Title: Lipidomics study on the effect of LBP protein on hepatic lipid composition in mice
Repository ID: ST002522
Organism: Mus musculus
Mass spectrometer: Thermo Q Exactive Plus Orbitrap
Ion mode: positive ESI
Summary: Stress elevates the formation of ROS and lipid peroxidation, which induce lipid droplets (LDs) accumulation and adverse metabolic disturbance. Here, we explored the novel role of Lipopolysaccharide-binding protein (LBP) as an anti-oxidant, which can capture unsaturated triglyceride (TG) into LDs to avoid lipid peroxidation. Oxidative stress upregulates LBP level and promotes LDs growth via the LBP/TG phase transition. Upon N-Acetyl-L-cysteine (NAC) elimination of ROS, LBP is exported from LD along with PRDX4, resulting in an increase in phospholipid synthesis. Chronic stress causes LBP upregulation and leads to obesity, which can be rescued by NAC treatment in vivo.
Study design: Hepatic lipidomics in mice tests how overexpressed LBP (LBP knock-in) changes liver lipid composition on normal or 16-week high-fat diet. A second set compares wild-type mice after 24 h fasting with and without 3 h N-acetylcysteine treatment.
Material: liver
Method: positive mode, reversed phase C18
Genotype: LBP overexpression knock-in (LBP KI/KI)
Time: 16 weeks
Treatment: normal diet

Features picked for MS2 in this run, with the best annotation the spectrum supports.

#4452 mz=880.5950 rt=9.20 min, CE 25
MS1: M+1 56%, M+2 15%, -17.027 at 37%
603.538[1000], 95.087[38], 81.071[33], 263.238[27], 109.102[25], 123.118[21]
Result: PI 36:2, C45H83O13P, [M+NH4]+; phosphatidylinositol by its class-specific fragments.
Peak formulas, by exact mass: 603.538 C39H71O4+

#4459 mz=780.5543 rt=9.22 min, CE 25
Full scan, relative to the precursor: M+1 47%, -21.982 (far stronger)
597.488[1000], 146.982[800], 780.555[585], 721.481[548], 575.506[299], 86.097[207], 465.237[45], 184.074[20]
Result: Ion formula C42H80NNaO8P+; adduct and structure open. Likely class: Glycerophospholipids. Estimated probability 0.99.
Peak formulas, by exact mass: 780.555 precursor | 597.488 C37H66NaO4+ | 575.506 C35H68NaO4+ | 146.982 C2H5NaO4P+ | 86.097 C5H12N+

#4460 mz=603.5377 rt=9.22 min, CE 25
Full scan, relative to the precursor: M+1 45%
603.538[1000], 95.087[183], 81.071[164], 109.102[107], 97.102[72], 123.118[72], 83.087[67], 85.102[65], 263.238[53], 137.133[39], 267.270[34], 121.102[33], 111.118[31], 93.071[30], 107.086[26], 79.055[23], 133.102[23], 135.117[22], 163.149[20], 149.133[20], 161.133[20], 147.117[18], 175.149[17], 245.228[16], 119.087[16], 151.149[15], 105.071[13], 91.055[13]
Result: Ion formula C39H71O4+; adduct and structure open. Likely class: Glycerolipids. Estimated probability 0.99.
Peak formulas, by exact mass: 603.538 precursor | 267.270 C18H35O+ | 263.238 C18H31O+ | 245.228 C18H29+ | 175.149 C13H19+ | 163.149 C12H19+ | 151.149 C11H19+ | 149.133 C11H17+ | 147.117 C11H15+ | 137.133 C10H17+ | 135.117 C10H15+ | 133.102 C10H13+ | 123.118 C9H15+ | 121.102 C9H13+ | 119.087 C9H11+ | 111.118 C8H15+ | 109.102 C8H13+ | 107.086 C8H11+ | 105.071 C8H9+ | 97.102 C7H13+ | 95.087 C7H11+ | 93.071 C7H9+ | 91.055 C7H7+ | 85.102 C6H13+ | 83.087 C6H11+ | 81.071 C6H9+ | 79.055 C6H7+

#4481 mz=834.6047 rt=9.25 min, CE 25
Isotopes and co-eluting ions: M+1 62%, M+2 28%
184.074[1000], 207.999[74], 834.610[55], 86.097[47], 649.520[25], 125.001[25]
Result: [M+H]+ of PC 40:6, C48H84NO8P (rule-based lipid annotation). Only the total of carbons and double bonds is known.
Peak formulas, by exact mass: 834.610 precursor | 184.074 C5H15NO4P+ | 86.097 C5H12N+

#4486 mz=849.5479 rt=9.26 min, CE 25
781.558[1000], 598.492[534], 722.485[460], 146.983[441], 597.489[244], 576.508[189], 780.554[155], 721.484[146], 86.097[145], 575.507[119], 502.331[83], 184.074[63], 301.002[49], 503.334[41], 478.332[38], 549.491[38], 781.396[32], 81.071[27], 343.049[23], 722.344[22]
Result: Unassigned.

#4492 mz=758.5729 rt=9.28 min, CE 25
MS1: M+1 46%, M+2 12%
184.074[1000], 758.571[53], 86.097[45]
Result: Lipid PC 34:2 (C42H80NO8P, [M+H]+); chains and positions are not fixed. Estimated probability 0.99.
Peak formulas, by exact mass: 758.571 precursor | 184.074 C5H15NO4P+ | 86.097 C5H12N+

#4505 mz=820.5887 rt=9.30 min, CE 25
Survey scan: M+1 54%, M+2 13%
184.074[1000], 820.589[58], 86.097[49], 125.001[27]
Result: Likely formula C47H82NO8P ([M+H]+, ion C47H83NO8P+). Likely class: Glycerophospholipids. Estimated probability 0.97.
Peak formulas, by exact mass: 820.589 precursor | 184.074 C5H15NO4P+ | 86.097 C5H12N+

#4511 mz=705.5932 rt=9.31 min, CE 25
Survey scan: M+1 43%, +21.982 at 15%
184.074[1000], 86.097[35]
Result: Ion formula C39H82N2O6P+; adduct and structure open. Likely class: Sphingolipids. Estimated probability 1.00.
Peak formulas, by exact mass: 184.074 C5H15NO4P+

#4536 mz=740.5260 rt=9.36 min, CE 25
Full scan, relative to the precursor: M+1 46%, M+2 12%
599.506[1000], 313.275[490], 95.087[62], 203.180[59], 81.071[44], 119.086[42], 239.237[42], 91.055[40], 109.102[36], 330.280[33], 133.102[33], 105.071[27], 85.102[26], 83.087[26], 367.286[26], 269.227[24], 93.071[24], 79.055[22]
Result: PE 36:4, C41H74NO8P, [M+H]+; phosphatidylethanolamine by its class-specific fragments.
Peak formulas, by exact mass: 203.180 C15H23+ | 119.086 C9H11+ | 95.087 C7H11+ | 91.055 C7H7+ | 81.071 C6H9+

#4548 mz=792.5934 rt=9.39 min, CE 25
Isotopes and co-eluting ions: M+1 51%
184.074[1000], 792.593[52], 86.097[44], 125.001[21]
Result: Lipid: PC O-38:6 (C46H82NO7P, [M+H]+).
Peak formulas, by exact mass: 792.593 precursor | 184.074 C5H15NO4P+ | 86.097 C5H12N+

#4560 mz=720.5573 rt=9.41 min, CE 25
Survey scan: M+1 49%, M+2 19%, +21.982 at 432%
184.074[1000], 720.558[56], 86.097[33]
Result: Ion formula C39H79NO8P+; adduct and structure open. Likely class: Glycerophospholipids. Estimated probability 1.00.
Peak formulas, by exact mass: 720.558 precursor | 184.074 C5H15NO4P+

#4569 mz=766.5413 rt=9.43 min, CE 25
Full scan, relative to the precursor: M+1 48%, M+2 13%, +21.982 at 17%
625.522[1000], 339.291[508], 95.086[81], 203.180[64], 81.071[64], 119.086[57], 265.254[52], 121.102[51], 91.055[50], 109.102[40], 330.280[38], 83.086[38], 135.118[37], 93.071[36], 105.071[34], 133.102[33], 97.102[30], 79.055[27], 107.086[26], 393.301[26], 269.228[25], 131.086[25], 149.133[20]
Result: phosphatidylethanolamine; PE 38:5; C43H76NO8P; [M+H]+.
Peak formulas, by exact mass: 203.180 C15H23+ | 121.102 C9H13+ | 119.086 C9H11+ | 95.086 C7H11+ | 91.055 C7H7+ | 81.071 C6H9+

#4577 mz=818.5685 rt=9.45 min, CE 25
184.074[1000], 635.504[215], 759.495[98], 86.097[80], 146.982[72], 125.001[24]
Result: Ion formula C45H82NNaO8P+; adduct and structure open. Likely class: Glycerophospholipids. Estimated probability 0.97.
Peak formulas, by exact mass: 146.982 C2H5NaO4P+ | 86.097 C5H12N+

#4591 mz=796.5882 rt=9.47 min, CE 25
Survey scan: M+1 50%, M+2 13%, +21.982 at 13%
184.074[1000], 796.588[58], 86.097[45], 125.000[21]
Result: Tentative composition C45H83NO8P+.
Peak formulas, by exact mass: 796.588 precursor | 184.074 C5H15NO4P+ | 86.097 C5H12N+

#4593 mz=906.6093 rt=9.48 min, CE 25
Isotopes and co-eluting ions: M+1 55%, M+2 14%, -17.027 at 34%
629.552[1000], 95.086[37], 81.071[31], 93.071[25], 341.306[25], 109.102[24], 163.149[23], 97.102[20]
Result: Fragments are those of a phosphatidylinositol. Mass fits PI 38:3, C47H85O13P, as [M+NH4]+.

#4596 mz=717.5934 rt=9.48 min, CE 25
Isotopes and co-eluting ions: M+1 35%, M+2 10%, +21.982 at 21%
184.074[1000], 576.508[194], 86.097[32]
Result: Lipid: SM 35:1;O2 (C40H81N2O6P, [M+H]+).
Peak formulas, by exact mass: 184.074 C5H15NO4P+

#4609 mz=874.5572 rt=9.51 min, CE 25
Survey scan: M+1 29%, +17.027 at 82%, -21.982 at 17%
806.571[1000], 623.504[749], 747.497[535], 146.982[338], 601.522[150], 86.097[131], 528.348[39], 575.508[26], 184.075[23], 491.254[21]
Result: Unknown.

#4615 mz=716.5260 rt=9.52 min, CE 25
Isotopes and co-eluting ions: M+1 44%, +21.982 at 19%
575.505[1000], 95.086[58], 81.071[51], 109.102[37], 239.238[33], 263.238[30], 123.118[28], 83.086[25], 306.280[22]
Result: PE 34:2, C39H74NO8P, [M+H]+; phosphatidylethanolamine by its class-specific fragments.
Peak formulas, by exact mass: 95.086 C7H11+ | 81.071 C6H9+

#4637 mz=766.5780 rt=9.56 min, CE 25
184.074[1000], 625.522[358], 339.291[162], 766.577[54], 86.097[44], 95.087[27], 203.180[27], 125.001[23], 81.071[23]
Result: Ion formula C44H81NO7P+; adduct and structure open. Likely class: Glycerophospholipids. Estimated probability 0.90.
Peak formulas, by exact mass: 766.577 precursor | 625.522 C34H74O7P+ | 184.074 C5H15NO4P+ | 86.097 C5H12N+

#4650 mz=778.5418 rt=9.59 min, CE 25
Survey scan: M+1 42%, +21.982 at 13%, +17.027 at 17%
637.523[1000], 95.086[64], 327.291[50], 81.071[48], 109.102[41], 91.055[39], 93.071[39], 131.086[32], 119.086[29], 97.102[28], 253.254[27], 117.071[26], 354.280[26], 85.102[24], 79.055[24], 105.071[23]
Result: Fragments are those of a phosphatidylethanolamine. Mass fits PE 39:6, C44H76NO8P, as [M+H]+.
Peak formulas, by exact mass: 327.291 C20H39O3+ | 109.102 C8H13+ | 95.086 C7H11+ | 81.071 C6H9+

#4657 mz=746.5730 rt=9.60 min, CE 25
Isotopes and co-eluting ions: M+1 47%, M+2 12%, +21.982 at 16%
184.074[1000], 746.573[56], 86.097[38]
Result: Likely formula C41H80NO8P ([M+H]+, ion C41H81NO8P+). Likely class: Glycerophospholipids. Estimated probability 0.93.
Peak formulas, by exact mass: 746.573 precursor | 184.074 C5H15NO4P+

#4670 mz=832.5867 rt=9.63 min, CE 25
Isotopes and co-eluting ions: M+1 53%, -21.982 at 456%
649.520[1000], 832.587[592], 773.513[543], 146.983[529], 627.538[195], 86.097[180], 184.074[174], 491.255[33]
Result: Likely formula C46H84NO8P ([M+Na]+, ion C46H84NNaO8P+). Likely class: Glycerophospholipids. Estimated probability 0.97.
Peak formulas, by exact mass: 832.587 precursor | 146.983 C2H5NaO4P+ | 86.097 C5H12N+
